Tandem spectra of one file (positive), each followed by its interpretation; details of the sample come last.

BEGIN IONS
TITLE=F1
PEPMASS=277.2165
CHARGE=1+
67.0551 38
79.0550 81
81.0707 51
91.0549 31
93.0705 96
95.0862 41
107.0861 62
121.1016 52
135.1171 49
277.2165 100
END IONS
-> Composition C18H29O2+; not identified further. Collision energy 27.5.
Assigned peaks: 67.0551 C5H7+; 79.0550 C6H7+ (loss of C12H22O2); 81.0707 C6H9+ (loss of C12H20O2); 91.0549 C7H7+ (loss of C11H22O2); 93.0705 C7H9+ (loss of C11H20O2); 95.0862 C7H11+ (loss of C11H18O2); 107.0861 C8H11+ (loss of C10H18O2); 121.1016 C9H13+ (loss of C9H16O2); 135.1171 C10H15+ (loss of C8H14O2); 277.2165 C18H29O2+ precursor

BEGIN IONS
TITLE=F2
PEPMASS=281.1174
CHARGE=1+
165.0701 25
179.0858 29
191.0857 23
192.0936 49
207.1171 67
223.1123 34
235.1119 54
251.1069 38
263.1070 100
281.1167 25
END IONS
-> C18H17O3+; most likely C18H16O3 as [M+H]+. No structure assigned. Collision energy 27.5.
Assigned peaks: 165.0701 C13H9+ (loss of C5H8O3); 179.0858 C14H11+ (loss of C4H6O3); 191.0857 C15H11+ (loss of C3H6O3); 192.0936 C15H12+•; 207.1171 C16H15+ (loss of C2H2O3); 223.1123 C16H15O+ (loss of C2H2O2); 235.1119 C17H15O+ (loss of CH2O2); 251.1069 C17H15O2+ (loss of CH2O); 263.1070 C18H15O2+ (loss of H2O); 281.1167 C18H17O3+ precursor

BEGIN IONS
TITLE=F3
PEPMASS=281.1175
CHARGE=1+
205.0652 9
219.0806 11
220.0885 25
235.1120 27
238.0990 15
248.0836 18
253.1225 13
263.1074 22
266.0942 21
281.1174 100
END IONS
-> Composition C18H17O3+; not identified further. Collision energy 27.5.
Assigned peaks: 205.0652 C15H9O+ (loss of C3H8O2); 219.0806 C16H11O+ (loss of C2H6O2); 220.0885 C16H12O+•; 235.1120 C17H15O+ (loss of CH2O2); 238.0990 C16H14O2+•; 248.0836 C17H12O2+•; 253.1225 C17H17O2+ (loss of CO); 263.1074 C18H15O2+ (loss of H2O); 266.0942 C17H14O3+•; 281.1174 C18H17O3+ precursor

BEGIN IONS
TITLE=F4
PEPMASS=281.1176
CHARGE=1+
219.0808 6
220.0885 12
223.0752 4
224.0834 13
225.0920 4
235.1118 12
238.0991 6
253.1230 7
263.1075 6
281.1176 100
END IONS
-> Level 4: C18H17O3+. Collision energy 27.5.
Assigned peaks: 219.0808 C16H11O+ (loss of C2H6O2); 220.0885 C16H12O+•; 223.0752 C15H11O2+ (loss of C3H6O); 224.0834 C15H12O2+•; 225.0920 C15H13O2+ (loss of C3H4O); 235.1118 C17H15O+ (loss of CH2O2); 238.0991 C16H14O2+•; 253.1230 C17H17O2+ (loss of CO); 263.1075 C18H15O2+ (loss of H2O); 281.1176 C18H17O3+ precursor

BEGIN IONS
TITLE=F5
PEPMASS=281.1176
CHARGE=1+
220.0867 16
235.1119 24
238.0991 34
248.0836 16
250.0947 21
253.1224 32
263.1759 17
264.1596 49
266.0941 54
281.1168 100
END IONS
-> Composition C18H17O3+; not identified further. Collision energy 27.5.
Structure candidates for C18H16O3 [M+H]+, most likely first: 0.15 Tetrahydro tanshinone I, CC1=CCCc2c1ccc1c2C(=O)C(=O)C2=C1OCC2C; 0.85 none of these
Assigned peaks: 235.1119 C17H15O+ (loss of CH2O2); 238.0991 C16H14O2+•; 248.0836 C17H12O2+•; 253.1224 C17H17O2+ (loss of CO); 266.0941 C17H14O3+•; 281.1168 C18H17O3+ precursor

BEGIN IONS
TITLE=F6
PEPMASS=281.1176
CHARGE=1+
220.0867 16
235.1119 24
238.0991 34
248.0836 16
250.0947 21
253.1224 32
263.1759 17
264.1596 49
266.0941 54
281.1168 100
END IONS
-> Composition C18H17O3+; not identified further. Collision energy 27.5.
Structure candidates for C18H16O3 [M+H]+, most likely first: 0.15 Tetrahydro tanshinone I, CC1=CCCc2c1ccc1c2C(=O)C(=O)C2=C1OCC2C; 0.85 none of these
Assigned peaks: 235.1119 C17H15O+ (loss of CH2O2); 238.0991 C16H14O2+•; 248.0836 C17H12O2+•; 253.1224 C17H17O2+ (loss of CO); 266.0941 C17H14O3+•; 281.1168 C18H17O3+ precursor

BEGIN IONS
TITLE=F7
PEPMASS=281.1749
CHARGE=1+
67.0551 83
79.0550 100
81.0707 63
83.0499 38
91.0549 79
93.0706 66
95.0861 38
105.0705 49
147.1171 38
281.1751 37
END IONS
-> Composition C16H25O4+; not identified further. Collision energy 27.5.
Assigned peaks: 67.0551 C5H7+; 79.0550 C6H7+; 81.0707 C6H9+; 83.0499 C5H7O+ (loss of C11H18O3); 91.0549 C7H7+ (loss of C9H18O4); 93.0706 C7H9+ (loss of C9H16O4); 95.0861 C7H11+ (loss of C9H14O4); 105.0705 C8H9+ (loss of C8H16O4); 147.1171 C11H15+ (loss of C5H10O4); 281.1751 C16H25O4+ precursor

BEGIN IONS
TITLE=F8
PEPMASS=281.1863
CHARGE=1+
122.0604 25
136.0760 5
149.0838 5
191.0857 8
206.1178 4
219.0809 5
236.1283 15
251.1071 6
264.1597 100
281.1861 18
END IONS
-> Composition C15H25N2O3+; not identified further. Collision energy 27.5.
Assigned peaks: 122.0604 C7H8NO+ (loss of C8H17NO2); 136.0760 C8H10NO+ (loss of C7H15NO2); 206.1178 C12H16NO2+ (loss of C3H9NO); 236.1283 C13H18NO3+ (loss of C2H7N); 264.1597 C15H22NO3+ (loss of NH3); 281.1861 C15H25N2O3+ precursor

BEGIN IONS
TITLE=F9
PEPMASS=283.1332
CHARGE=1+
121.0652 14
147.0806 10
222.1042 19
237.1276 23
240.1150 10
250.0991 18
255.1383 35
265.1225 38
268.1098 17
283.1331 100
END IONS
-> Composition C18H19O3+; not identified further. Collision energy 27.5.
Assigned peaks: 121.0652 C8H9O+ (loss of C10H10O2); 147.0806 C10H11O+ (loss of C8H8O2); 222.1042 C16H14O+•; 237.1276 C17H17O+ (loss of CH2O2); 240.1150 C16H16O2+•; 250.0991 C17H14O2+•; 255.1383 C17H19O2+ (loss of CO); 265.1225 C18H17O2+ (loss of H2O); 268.1098 C17H16O3+•; 283.1331 C18H19O3+ precursor

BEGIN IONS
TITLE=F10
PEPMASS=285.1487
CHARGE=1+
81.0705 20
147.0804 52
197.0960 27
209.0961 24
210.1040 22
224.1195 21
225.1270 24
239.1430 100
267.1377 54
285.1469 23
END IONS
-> Composition C18H21O3+; not identified further. Collision energy 27.5.
Assigned peaks: 81.0705 C6H9+; 147.0804 C10H11O+ (loss of C8H10O2); 197.0960 C14H13O+ (loss of C4H8O2); 209.0961 C15H13O+ (loss of C3H8O2); 210.1040 C15H14O+•; 224.1195 C16H16O+•; 225.1270 C16H17O+ (loss of C2H4O2); 239.1430 C17H19O+ (loss of CH2O2); 267.1377 C18H19O2+ (loss of H2O); 285.1469 C18H21O3+ precursor

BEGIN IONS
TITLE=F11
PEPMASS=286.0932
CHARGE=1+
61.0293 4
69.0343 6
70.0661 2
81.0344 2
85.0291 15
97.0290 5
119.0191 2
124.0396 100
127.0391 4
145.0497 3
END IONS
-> Composition C12H16NO7+; not identified further. Collision energy 27.5.
Structure candidates for C12H16NO7 [M]+, most likely first: 0.42 N-Glucosylnicotinate, O=C(O)c1ccc[n+](C2OC(CO)C(O)C(O)C2O)c1; 0.58 none of these
Assigned peaks: 61.0293 C2H5O2+; 69.0343 C4H5O+; 85.0291 C4H5O2+; 97.0290 C5H5O2+ (loss of C7H11NO5); 124.0396 C6H6NO2+ (loss of C6H10O5)

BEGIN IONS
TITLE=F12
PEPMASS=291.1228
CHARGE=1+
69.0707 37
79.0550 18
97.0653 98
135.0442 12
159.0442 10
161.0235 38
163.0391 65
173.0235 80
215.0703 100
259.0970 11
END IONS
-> Composition C16H19O5+; not identified further. Collision energy 27.5.
Assigned peaks: 69.0707 C5H9+; 79.0550 C6H7+; 97.0653 C6H9O+ (loss of C10H10O4); 135.0442 C8H7O2+ (loss of C8H12O3); 159.0442 C10H7O2+ (loss of C6H12O3); 161.0235 C9H5O3+ (loss of C7H14O2); 163.0391 C9H7O3+ (loss of C7H12O2); 215.0703 C13H11O3+ (loss of C3H8O2); 259.0970 C15H15O4+ (loss of CH4O)

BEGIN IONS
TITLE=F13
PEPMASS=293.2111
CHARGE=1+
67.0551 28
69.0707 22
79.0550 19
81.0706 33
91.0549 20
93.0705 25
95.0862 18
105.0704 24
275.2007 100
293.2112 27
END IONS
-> C18H29O3+; most likely C18H28O3 as [M+H]+. No structure assigned. Collision energy 27.5.
Structure candidates for C18H28O3 [M+H]+, most likely first: 0.20 FA 18:4+1O, CCC=CCC1C(=O)C=CC1CCCCCCCC(=O)O; 0.06 10-OPDA, CCC=CCC1C=CC(=O)C1CCCCCCCC(=O)O; 0.74 none of these
Assigned peaks: 67.0551 C5H7+; 69.0707 C5H9+; 79.0550 C6H7+; 81.0706 C6H9+; 91.0549 C7H7+; 93.0705 C7H9+; 95.0862 C7H11+ (loss of C11H18O3); 105.0704 C8H9+ (loss of C10H20O3); 275.2007 C18H27O2+ (loss of H2O); 293.2112 C18H29O3+ precursor

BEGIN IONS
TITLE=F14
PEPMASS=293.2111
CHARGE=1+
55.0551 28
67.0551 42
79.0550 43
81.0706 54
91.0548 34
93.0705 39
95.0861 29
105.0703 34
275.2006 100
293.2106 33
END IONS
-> Composition C18H29O3+; not identified further. Likely class: Fatty Acyls. Collision energy 27.5.
Assigned peaks: 55.0551 C4H7+; 67.0551 C5H7+; 79.0550 C6H7+; 81.0706 C6H9+; 91.0548 C7H7+; 93.0705 C7H9+; 95.0861 C7H11+ (loss of C11H18O3); 105.0703 C8H9+ (loss of C10H20O3); 275.2006 C18H27O2+ (loss of H2O); 293.2106 C18H29O3+ precursor

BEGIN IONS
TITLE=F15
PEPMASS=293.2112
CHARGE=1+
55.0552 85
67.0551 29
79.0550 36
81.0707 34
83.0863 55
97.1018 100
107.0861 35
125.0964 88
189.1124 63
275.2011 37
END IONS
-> Composition C18H29O3+; not identified further. Likely class: Fatty Acyls. Collision energy 27.5.
Structure candidates, most likely first: 0.09 10-OPDA, CCC=CCC1C=CC(=O)C1CCCCCCCC(=O)O as [M+H]+; 0.04 8-(3-hydroxy-5-oxo-2-pent-2-enylcyclopentyl)octanoic acid, CCC=CCC1C(O)CC(=O)C1CCCCCCCC(=O)O as [M+H-H2O]+; 0.87 none of these
Assigned peaks: 55.0552 C4H7+; 67.0551 C5H7+; 79.0550 C6H7+; 81.0707 C6H9+; 83.0863 C6H11+; 97.1018 C7H13+ (loss of C11H16O3); 107.0861 C8H11+ (loss of C10H18O3); 125.0964 C8H13O+ (loss of C10H16O2); 275.2011 C18H27O2+ (loss of H2O)

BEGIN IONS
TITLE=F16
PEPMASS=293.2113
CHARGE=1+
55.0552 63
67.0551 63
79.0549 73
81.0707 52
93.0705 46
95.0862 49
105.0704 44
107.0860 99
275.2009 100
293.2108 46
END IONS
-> Composition C18H29O3+; not identified further. Likely class: Fatty Acyls. Collision energy 27.5.
Assigned peaks: 55.0552 C4H7+; 67.0551 C5H7+; 79.0549 C6H7+; 81.0707 C6H9+; 93.0705 C7H9+; 95.0862 C7H11+ (loss of C11H18O3); 105.0704 C8H9+ (loss of C10H20O3); 107.0860 C8H11+ (loss of C10H18O3); 275.2009 C18H27O2+ (loss of H2O); 293.2108 C18H29O3+ precursor

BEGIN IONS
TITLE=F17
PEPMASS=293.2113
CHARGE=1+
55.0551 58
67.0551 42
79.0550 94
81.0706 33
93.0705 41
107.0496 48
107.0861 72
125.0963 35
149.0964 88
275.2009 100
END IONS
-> C18H29O3+; most likely C18H28O3 as [M+H]+. No structure assigned. Collision energy 27.5.
Assigned peaks: 55.0551 C4H7+; 67.0551 C5H7+; 79.0550 C6H7+; 81.0706 C6H9+; 93.0705 C7H9+; 107.0496 C7H7O+ (loss of C11H22O2); 107.0861 C8H11+ (loss of C10H18O3); 125.0963 C8H13O+ (loss of C10H16O2); 149.0964 C10H13O+ (loss of C8H16O2); 275.2009 C18H27O2+ (loss of H2O)

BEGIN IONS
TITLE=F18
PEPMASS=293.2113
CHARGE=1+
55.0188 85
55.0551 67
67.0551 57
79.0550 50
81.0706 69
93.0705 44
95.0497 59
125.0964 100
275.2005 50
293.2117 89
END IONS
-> Composition C18H29O3+; not identified further. Likely class: Fatty Acyls. Collision energy 27.5.
Assigned peaks: 55.0188 C3H3O+; 55.0551 C4H7+; 67.0551 C5H7+; 79.0550 C6H7+; 81.0706 C6H9+; 93.0705 C7H9+; 95.0497 C6H7O+ (loss of C12H22O2); 125.0964 C8H13O+ (loss of C10H16O2); 275.2005 C18H27O2+ (loss of H2O); 293.2117 C18H29O3+ precursor

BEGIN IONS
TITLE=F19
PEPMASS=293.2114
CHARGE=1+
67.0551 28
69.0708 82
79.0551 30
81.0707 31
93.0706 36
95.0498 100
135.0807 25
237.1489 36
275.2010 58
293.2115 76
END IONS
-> Composition C18H29O3+; not identified further. Collision energy 27.5.
Structure candidates for C18H28O3 [M+H]+, most likely first: 0.07 FA 18:4+1O, CCC=CCC1C(=O)C=CC1CCCCCCCC(=O)O; 0.05 8-[5-[(E)-hex-1-enyl]furan-2-yl]octanoic acid, CCCCC=Cc1ccc(CCCCCCCC(=O)O)o1; 0.88 none of these
Assigned peaks: 67.0551 C5H7+; 69.0708 C5H9+; 79.0551 C6H7+; 81.0707 C6H9+; 93.0706 C7H9+; 95.0498 C6H7O+ (loss of C12H22O2); 135.0807 C9H11O+ (loss of C9H18O2); 237.1489 C14H21O3+ (loss of C4H8); 275.2010 C18H27O2+ (loss of H2O); 293.2115 C18H29O3+ precursor

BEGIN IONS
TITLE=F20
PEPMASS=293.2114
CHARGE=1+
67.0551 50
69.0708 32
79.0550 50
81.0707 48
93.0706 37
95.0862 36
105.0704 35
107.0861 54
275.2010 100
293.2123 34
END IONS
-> Composition C18H29O3+; not identified further. Likely class: Fatty Acyls. Collision energy 27.5.
Assigned peaks: 67.0551 C5H7+; 69.0708 C5H9+; 79.0550 C6H7+; 81.0707 C6H9+; 93.0706 C7H9+; 95.0862 C7H11+ (loss of C11H18O3); 105.0704 C8H9+ (loss of C10H20O3); 107.0861 C8H11+ (loss of C10H18O3); 275.2010 C18H27O2+ (loss of H2O); 293.2123 C18H29O3+ precursor

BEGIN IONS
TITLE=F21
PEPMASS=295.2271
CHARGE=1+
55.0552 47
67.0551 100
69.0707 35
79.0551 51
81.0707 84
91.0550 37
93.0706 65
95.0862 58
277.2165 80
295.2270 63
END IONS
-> Composition C18H31O3+; not identified further. Collision energy 27.5.
Assigned peaks: 55.0552 C4H7+; 67.0551 C5H7+; 69.0707 C5H9+; 79.0551 C6H7+; 81.0707 C6H9+; 91.0550 C7H7+; 93.0706 C7H9+; 95.0862 C7H11+; 277.2165 C18H29O2+ (loss of H2O); 295.2270 C18H31O3+ precursor

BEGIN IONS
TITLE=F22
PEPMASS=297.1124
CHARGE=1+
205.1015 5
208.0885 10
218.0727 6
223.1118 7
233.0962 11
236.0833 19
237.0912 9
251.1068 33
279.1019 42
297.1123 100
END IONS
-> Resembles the [M+H]+ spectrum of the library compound (C=C1COc2c1c(O)c(O)c1c2ccc2c(C)cccc21, m/z 279.1016); the precursor differs by +H2O. Ion formula C18H17O4+. The formula is firmer than the structure. Collision energy 27.5.
Assigned peaks: 205.1015 C16H13+ (loss of C2H4O4); 208.0885 C15H12O+•; 218.0727 C16H10O+•; 223.1118 C16H15O+ (loss of C2H2O3); 233.0962 C17H13O+ (loss of CH2O2 + H2O); 236.0833 C16H12O2+•; 237.0912 C16H13O2+ (loss of C2H4O2); 251.1068 C17H15O2+ (loss of CH2O2); 279.1019 C18H15O3+ (loss of H2O); 297.1123 C18H17O4+ precursor

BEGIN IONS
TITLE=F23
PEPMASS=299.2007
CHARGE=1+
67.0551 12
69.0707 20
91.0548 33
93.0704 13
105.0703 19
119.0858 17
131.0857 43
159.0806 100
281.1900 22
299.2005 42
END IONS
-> Composition C20H27O2+; not identified further. Collision energy 27.5.
Assigned peaks: 67.0551 C5H7+; 69.0707 C5H9+; 91.0548 C7H7+; 93.0704 C7H9+; 105.0703 C8H9+ (loss of C12H18O2); 119.0858 C9H11+ (loss of C11H16O2); 131.0857 C10H11+ (loss of C10H16O2); 159.0806 C11H11O+ (loss of C9H16O); 281.1900 C20H25O+ (loss of H2O); 299.2005 C20H27O2+ precursor

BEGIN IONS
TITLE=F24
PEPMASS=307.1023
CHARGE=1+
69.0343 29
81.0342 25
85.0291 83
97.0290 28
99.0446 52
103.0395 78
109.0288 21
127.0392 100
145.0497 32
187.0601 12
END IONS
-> Composition C12H19O9+; not identified further. Collision energy 27.5.
Assigned peaks: 69.0343 C4H5O+; 81.0342 C5H5O+; 85.0291 C4H5O2+; 97.0290 C5H5O2+; 99.0446 C5H7O2+; 103.0395 C4H7O3+; 109.0288 C6H5O2+ (loss of C6H14O7); 127.0392 C6H7O3+ (loss of C6H12O6); 145.0497 C6H9O4+ (loss of C6H10O5); 187.0601 C8H11O5+ (loss of C4H8O4)

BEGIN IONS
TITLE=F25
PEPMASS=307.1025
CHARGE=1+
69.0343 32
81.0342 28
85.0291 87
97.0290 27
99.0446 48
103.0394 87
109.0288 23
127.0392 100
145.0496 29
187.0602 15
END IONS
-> Composition C12H19O9+; not identified further. Collision energy 27.5.
Structure candidates, most likely first: 0.30 CC(O)(CC(=O)O)CC(=O)OCC1OC(O)C(O)C(O)C1O as [M+H-H2O]+; 0.04 OCC1=CC(O)C(O)C(OC2C(CO)OC(O)C(O)C2O)O1 as [M+H-H2O]+; 0.04 CC(=O)OCC1OC(OC2COC(=O)C2)C(O)C(O)C1O as [M+H]+ (in silico); 0.62 none of these
Assigned peaks: 69.0343 C4H5O+; 81.0342 C5H5O+; 85.0291 C4H5O2+; 97.0290 C5H5O2+; 99.0446 C5H7O2+; 103.0394 C4H7O3+; 109.0288 C6H5O2+ (loss of C6H14O7); 127.0392 C6H7O3+ (loss of C6H12O6); 145.0496 C6H9O4+ (loss of C6H10O5); 187.0602 C8H11O5+ (loss of C4H8O4)

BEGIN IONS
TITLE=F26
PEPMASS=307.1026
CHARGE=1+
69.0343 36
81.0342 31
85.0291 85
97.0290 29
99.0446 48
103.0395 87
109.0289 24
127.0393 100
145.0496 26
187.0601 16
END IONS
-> Composition C12H19O9+; not identified further. Collision energy 27.5.
Structure candidates, most likely first: 0.30 CC(O)(CC(=O)O)CC(=O)OCC1OC(O)C(O)C(O)C1O as [M+H-H2O]+; 0.04 OCC1=CC(O)C(O)C(OC2C(CO)OC(O)C(O)C2O)O1 as [M+H-H2O]+; 0.04 CC(=O)OCC1OC(OC2COC(=O)C2)C(O)C(O)C1O as [M+H]+ (in silico); 0.62 none of these
Assigned peaks: 69.0343 C4H5O+; 81.0342 C5H5O+; 85.0291 C4H5O2+; 97.0290 C5H5O2+; 99.0446 C5H7O2+; 103.0395 C4H7O3+; 109.0289 C6H5O2+ (loss of C6H14O7); 127.0393 C6H7O3+ (loss of C6H12O6); 145.0496 C6H9O4+ (loss of C6H10O5); 187.0601 C8H11O5+ (loss of C4H8O4)

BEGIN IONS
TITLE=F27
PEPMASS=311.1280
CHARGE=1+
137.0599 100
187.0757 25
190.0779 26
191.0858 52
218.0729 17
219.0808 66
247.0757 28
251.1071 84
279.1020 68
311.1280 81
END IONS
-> Composition C19H19O4+; not identified further. Collision energy 27.5.
Assigned peaks: 137.0599 C8H9O2+ (loss of C11H10O2); 187.0757 C12H11O2+ (loss of C7H8O2); 190.0779 C15H10+•; 191.0858 C15H11+ (loss of C4H8O4); 218.0729 C16H10O+•; 219.0808 C16H11O+ (loss of C3H8O3); 247.0757 C17H11O2+ (loss of C2H8O2); 251.1071 C17H15O2+ (loss of C2H4O2); 279.1020 C18H15O3+ (loss of CH4O); 311.1280 C19H19O4+ precursor

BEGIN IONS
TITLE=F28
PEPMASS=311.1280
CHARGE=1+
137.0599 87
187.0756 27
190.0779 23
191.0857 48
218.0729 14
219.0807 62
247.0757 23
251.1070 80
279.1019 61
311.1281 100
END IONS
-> Composition C19H19O4+; not identified further. Collision energy 27.5.
Assigned peaks: 137.0599 C8H9O2+ (loss of C11H10O2); 187.0756 C12H11O2+ (loss of C7H8O2); 190.0779 C15H10+•; 191.0857 C15H11+ (loss of C4H8O4); 218.0729 C16H10O+•; 219.0807 C16H11O+ (loss of C3H8O3); 247.0757 C17H11O2+ (loss of C2H8O2); 251.1070 C17H15O2+ (loss of C2H4O2); 279.1019 C18H15O3+ (loss of CH4O); 311.1281 C19H19O4+ precursor

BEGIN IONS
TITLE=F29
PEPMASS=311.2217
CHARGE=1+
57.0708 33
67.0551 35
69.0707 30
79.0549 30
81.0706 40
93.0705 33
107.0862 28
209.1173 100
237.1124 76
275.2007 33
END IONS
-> Composition C18H31O4+; not identified further. Collision energy 27.5.
Assigned peaks: 57.0708 C4H9+; 67.0551 C5H7+; 69.0707 C5H9+; 79.0549 C6H7+; 81.0706 C6H9+; 93.0705 C7H9+; 107.0862 C8H11+; 209.1173 C12H17O3+ (loss of C6H14O); 275.2007 C18H27O2+ (loss of 2 H2O)

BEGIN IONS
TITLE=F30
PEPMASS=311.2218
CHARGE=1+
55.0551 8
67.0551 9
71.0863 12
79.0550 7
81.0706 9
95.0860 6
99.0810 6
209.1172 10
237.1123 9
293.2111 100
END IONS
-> Composition C18H31O4+; not identified further. Collision energy 27.5.
Assigned peaks: 55.0551 C4H7+; 67.0551 C5H7+; 71.0863 C5H11+; 79.0550 C6H7+; 81.0706 C6H9+; 95.0860 C7H11+; 99.0810 C6H11O+; 209.1172 C12H17O3+ (loss of C6H14O); 293.2111 C18H29O3+ (loss of H2O)

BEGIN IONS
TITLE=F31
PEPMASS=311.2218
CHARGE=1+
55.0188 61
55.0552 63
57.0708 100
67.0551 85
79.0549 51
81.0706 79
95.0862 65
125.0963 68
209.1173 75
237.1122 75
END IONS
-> Composition C18H31O4+; not identified further. Collision energy 27.5.
Assigned peaks: 55.0188 C3H3O+; 55.0552 C4H7+; 57.0708 C4H9+; 67.0551 C5H7+; 79.0549 C6H7+; 81.0706 C6H9+; 95.0862 C7H11+; 125.0963 C8H13O+ (loss of C10H18O3); 209.1173 C12H17O3+ (loss of C6H14O)

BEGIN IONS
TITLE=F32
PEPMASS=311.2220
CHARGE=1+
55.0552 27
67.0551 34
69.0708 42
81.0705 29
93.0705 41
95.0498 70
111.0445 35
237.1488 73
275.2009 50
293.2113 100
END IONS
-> Composition C18H31O4+; not identified further. Collision energy 27.5.
Assigned peaks: 55.0552 C4H7+; 67.0551 C5H7+; 69.0708 C5H9+; 81.0705 C6H9+; 93.0705 C7H9+; 95.0498 C6H7O+; 111.0445 C6H7O2+; 237.1488 C14H21O3+ (loss of C4H10O); 275.2009 C18H27O2+ (loss of 2 H2O); 293.2113 C18H29O3+ (loss of H2O)

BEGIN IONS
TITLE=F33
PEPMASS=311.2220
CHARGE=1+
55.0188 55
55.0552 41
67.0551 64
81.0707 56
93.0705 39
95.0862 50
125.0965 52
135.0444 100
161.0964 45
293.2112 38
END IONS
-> Composition C18H31O4+; not identified further. Collision energy 27.5.
Assigned peaks: 55.0188 C3H3O+; 55.0552 C4H7+; 67.0551 C5H7+; 81.0707 C6H9+; 93.0705 C7H9+; 95.0862 C7H11+; 125.0965 C8H13O+ (loss of C10H18O3); 135.0444 C8H7O2+ (loss of C10H24O2); 161.0964 C11H13O+ (loss of C7H18O3); 293.2112 C18H29O3+ (loss of H2O)

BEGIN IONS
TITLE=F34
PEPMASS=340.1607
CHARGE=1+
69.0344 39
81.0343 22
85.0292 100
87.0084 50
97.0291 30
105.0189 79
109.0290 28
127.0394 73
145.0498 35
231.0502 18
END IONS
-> C13H26NO9+; most likely C13H22O9 as [M+NH4]+. No structure assigned. Collision energy 27.5.
Structure candidates for C13H22O9 [M+NH4]+, most likely first: 0.11 CCCCOC1OC(COC(=O)CC(=O)O)C(O)C(O)C1O (in silico); 0.03 CC(C)COC1OC(COC(=O)CC(=O)O)C(O)C(O)C1O (in silico); 0.86 none of these
Assigned peaks: 69.0344 C4H5O+; 81.0343 C5H5O+; 85.0292 C4H5O2+; 87.0084 C3H3O3+; 97.0291 C5H5O2+; 105.0189 C3H5O4+; 109.0290 C6H5O2+; 127.0394 C6H7O3+; 145.0498 C6H9O4+ (loss of C7H17NO5)

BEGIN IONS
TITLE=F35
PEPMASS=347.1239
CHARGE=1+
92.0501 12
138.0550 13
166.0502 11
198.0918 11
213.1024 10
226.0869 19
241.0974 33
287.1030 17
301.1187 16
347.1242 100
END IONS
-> C17H19N2O6+; most likely C17H18N2O6 as [M+H]+. No structure assigned. Collision energy 27.5.
Assigned peaks: 92.0501 C6H6N+; 138.0550 C7H8NO2+; 166.0502 C8H8NO3+ (loss of C9H11NO3); 198.0918 C13H12NO+ (loss of C4H7NO5); 213.1024 C13H13N2O+ (loss of C4H6O5); 226.0869 C14H12NO2+ (loss of C3H7NO4); 241.0974 C14H13N2O2+ (loss of C3H6O4); 287.1030 C15H15N2O4+ (loss of C2H4O2); 301.1187 C16H17N2O4+ (loss of CH2O2); 347.1242 C17H19N2O6+ precursor

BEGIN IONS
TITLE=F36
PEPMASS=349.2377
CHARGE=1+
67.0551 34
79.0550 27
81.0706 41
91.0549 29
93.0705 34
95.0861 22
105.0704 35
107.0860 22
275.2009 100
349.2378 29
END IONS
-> Composition C21H33O4+; not identified further. Collision energy 27.5.
Structure candidates for C21H34O5 [M+H-H2O]+, most likely first: 0.38 CCC=CCC1C(=O)C=CC1CCCCCCCC(=O)OCC(O)CO; 0.62 none of these
Assigned peaks: 67.0551 C5H7+; 79.0550 C6H7+; 81.0706 C6H9+; 91.0549 C7H7+; 93.0705 C7H9+; 95.0861 C7H11+; 105.0704 C8H9+; 107.0860 C8H11+; 275.2009 C18H27O2+ (loss of C3H6O2); 349.2378 C21H33O4+ precursor

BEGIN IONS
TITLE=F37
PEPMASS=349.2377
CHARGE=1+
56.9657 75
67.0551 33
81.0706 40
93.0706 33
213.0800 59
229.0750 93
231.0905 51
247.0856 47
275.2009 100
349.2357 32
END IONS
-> Composition C21H33O4+; not identified further. Collision energy 27.5.
Assigned peaks: 67.0551 C5H7+; 81.0706 C6H9+; 93.0706 C7H9+; 275.2009 C18H27O2+ (loss of C3H6O2); 349.2357 C21H33O4+ precursor

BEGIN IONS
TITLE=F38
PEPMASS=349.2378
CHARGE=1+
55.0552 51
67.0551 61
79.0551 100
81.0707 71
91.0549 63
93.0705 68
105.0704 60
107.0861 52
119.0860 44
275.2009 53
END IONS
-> Composition C21H33O4+; not identified further. Collision energy 27.5.
Structure candidates for C21H34O5 [M+H-H2O]+, most likely first: 0.38 CCC=CCC1C(=O)C=CC1CCCCCCCC(=O)OCC(O)CO; 0.62 none of these
Assigned peaks: 55.0552 C4H7+; 67.0551 C5H7+; 79.0551 C6H7+; 81.0707 C6H9+; 91.0549 C7H7+; 93.0705 C7H9+; 105.0704 C8H9+; 107.0861 C8H11+; 119.0860 C9H11+; 275.2009 C18H27O2+ (loss of C3H6O2)

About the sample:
Source given for the study: Juncus setchuensis
Mass spectrometer: Q Exactive
Study: Reference metabolome of Juncus setchuensis, several tissues, redundant spectra removed
